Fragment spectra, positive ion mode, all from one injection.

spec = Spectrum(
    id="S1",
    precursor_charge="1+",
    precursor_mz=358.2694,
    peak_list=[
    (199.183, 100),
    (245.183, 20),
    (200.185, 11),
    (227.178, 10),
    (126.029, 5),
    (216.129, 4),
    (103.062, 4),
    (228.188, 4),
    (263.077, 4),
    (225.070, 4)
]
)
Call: Likely formula C18H35N3O4 ([M+H]+, ion C18H36N3O4+). Confidence 0.98. Observed at 3.3 min.
Peak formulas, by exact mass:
227.178 C12H23N2O2+
199.183 C11H23N2O+
Ranked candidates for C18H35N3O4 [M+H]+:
Leu-leu-leu, CC(C)CC(N)C(=O)NC(CC(C)C)C(=O)NC(CC(C)C)C(=O)O: 0.30
Ile-Ile-Ile, CCC(C)C(N)C(=O)NC(C(=O)NC(C(=O)O)C(C)CC)C(C)CC: 0.13
Leu-Ile-Ile, CCC(C)C(NC(=O)C(NC(=O)C(N)CC(C)C)C(C)CC)C(=O)O: 0.04
Leu-Leu-Ile, CCC(C)C(NC(=O)C(CC(C)C)NC(=O)C(N)CC(C)C)C(=O)O: 0.04
Ile-Ile-Leu, CCC(C)C(N)C(=O)NC(C(=O)NC(CC(C)C)C(=O)O)C(C)CC: 0.04
something else: 0.45

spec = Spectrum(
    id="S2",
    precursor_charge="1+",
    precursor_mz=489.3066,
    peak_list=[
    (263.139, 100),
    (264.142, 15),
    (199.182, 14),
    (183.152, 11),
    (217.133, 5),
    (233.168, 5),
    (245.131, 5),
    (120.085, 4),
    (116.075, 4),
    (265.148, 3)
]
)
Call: The ion is C26H41N4O5+. Class: Polypeptides. Confidence 1.00. Observed at 3.7 min.
Peak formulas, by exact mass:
263.139 C14H19N2O3+
245.131 C14H17N2O2+
217.133 C13H17N2O+
199.182 C11H23N2O+
183.152 C10H19N2O+

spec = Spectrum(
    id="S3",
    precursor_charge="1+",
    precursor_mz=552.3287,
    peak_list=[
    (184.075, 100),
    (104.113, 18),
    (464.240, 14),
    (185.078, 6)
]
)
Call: Likely formula C26H50NO9P ([M+H]+, ion C26H51NO9P+). Confidence 0.98. Observed at 5.0 min.
Peak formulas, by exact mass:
464.240 C21H39NO8P+ (loss of C5H12O)
184.075 C5H15NO4P+

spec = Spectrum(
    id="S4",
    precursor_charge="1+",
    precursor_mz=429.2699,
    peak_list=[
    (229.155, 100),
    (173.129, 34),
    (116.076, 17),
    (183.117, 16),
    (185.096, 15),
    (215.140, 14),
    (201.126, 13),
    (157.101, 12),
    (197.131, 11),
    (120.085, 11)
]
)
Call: Likely formula C20H36N4O6 ([M+H]+, ion C20H37N4O6+). Confidence 0.97. Observed at 3.0 min.
Peak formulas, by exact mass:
229.155 C11H21N2O3+
215.140 C10H19N2O3+
201.126 C9H17N2O3+
197.131 C10H17N2O2+
185.096 C13H13O+
183.117 C14H15+
173.129 C8H17N2O2+
157.101 C12H13+

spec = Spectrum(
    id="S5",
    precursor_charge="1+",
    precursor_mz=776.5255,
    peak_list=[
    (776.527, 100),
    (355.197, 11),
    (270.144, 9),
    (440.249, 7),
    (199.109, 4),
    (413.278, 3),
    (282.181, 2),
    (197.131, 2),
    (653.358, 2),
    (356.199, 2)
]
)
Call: Likely formula C38H71N7O8 ([M+Na]+, ion C38H71N7NaO8+). This ion alone may not settle the call. Confidence 0.91. Observed at 6.2 min.
Peak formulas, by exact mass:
776.527 C38H71N7NaO8+ (precursor)
199.109 C9H15N2O3+

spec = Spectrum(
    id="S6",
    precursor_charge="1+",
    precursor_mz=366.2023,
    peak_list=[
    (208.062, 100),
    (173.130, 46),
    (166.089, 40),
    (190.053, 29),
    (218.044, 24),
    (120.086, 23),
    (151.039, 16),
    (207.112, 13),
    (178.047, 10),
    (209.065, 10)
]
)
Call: Likely formula C18H27N3O5 ([M+H]+, ion C18H28N3O5+). Confidence 0.93. Observed at 3.1 min.
Peak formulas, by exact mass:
208.062 C10H10NO4+
178.047 C4H8N3O5+
173.130 C8H17N2O2+
151.039 C8H7O3+
Ranked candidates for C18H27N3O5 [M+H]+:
Leu-Ser-Phe, CC(C)CC(N)C(=O)NC(CO)C(=O)NC(Cc1ccccc1)C(=O)O: 0.05
Ser-Leu-Phe, CC(C)CC(NC(=O)C(N)CO)C(=O)NC(Cc1ccccc1)C(=O)O: 0.04
Val-Thr-Phe, CC(C)C(N)C(=O)NC(C(=O)NC(Cc1ccccc1)C(=O)O)C(C)O: 0.03
something else: 0.88

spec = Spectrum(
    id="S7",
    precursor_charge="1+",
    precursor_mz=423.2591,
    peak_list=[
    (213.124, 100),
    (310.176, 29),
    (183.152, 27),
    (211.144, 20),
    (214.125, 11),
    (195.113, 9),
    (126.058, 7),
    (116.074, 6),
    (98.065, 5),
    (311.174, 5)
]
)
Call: Likely formula C21H34N4O5 ([M+H]+, ion C21H35N4O5+). Confidence 0.95. Observed at 2.2 min.
Peak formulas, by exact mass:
310.176 C15H24N3O4+
213.124 C10H17N2O3+
211.144 C11H19N2O2+
195.113 C10H15N2O2+
183.152 C10H19N2O+
Ranked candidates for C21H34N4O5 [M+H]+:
CC(C)CC(N)C(=O)N1CCCC1C(=O)N1CCCC1C(=O)N1CCCC1C(=O)O (in silico): 0.12
CCC(C)C(N)C(=O)N1CCCC1C(=O)N1CCCC1C(=O)N1CCCC1C(=O)O (in silico): 0.09
something else: 0.79

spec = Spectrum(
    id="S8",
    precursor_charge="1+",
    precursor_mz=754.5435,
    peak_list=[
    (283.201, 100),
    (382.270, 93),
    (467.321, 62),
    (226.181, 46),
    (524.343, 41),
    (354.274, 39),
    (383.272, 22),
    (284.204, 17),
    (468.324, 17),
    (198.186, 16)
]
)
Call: Likely formula C38H71N7O8 ([M+H]+, ion C38H72N7O8+). Confidence 0.97. Observed at 6.2 min.
Peak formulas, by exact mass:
467.321 C19H43N6O7+
354.274 C14H36N5O5+
226.181 C13H24NO2+
198.186 C12H24NO+

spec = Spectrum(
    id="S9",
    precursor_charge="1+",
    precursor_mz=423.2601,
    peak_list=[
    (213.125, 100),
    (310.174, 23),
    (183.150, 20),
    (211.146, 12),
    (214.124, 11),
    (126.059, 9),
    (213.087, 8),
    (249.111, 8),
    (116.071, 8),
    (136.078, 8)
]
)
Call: Likely formula C21H34N4O5 ([M+H]+, ion C21H35N4O5+). Confidence 0.94. Observed at 1.8 min.
Peak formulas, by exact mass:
214.124 C14H16NO+
213.125 C10H17N2O3+
213.087 C9H13N2O4+
211.146 C11H19N2O2+
183.150 C10H19N2O+
116.071 C5H10NO2+
Ranked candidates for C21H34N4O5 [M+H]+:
CC(C)CC(N)C(=O)N1CCCC1C(=O)N1CCCC1C(=O)N1CCCC1C(=O)O (in silico): 0.10
CCC(C)C(N)C(=O)N1CCCC1C(=O)N1CCCC1C(=O)N1CCCC1C(=O)O (in silico): 0.09
something else: 0.81

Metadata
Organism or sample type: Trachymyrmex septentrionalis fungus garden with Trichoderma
Acquired on: impact
Treatment: Trichoderma sp. JKS1879
Extract: dichloromethane-methanol 2:1
Material: fungus garden
Title: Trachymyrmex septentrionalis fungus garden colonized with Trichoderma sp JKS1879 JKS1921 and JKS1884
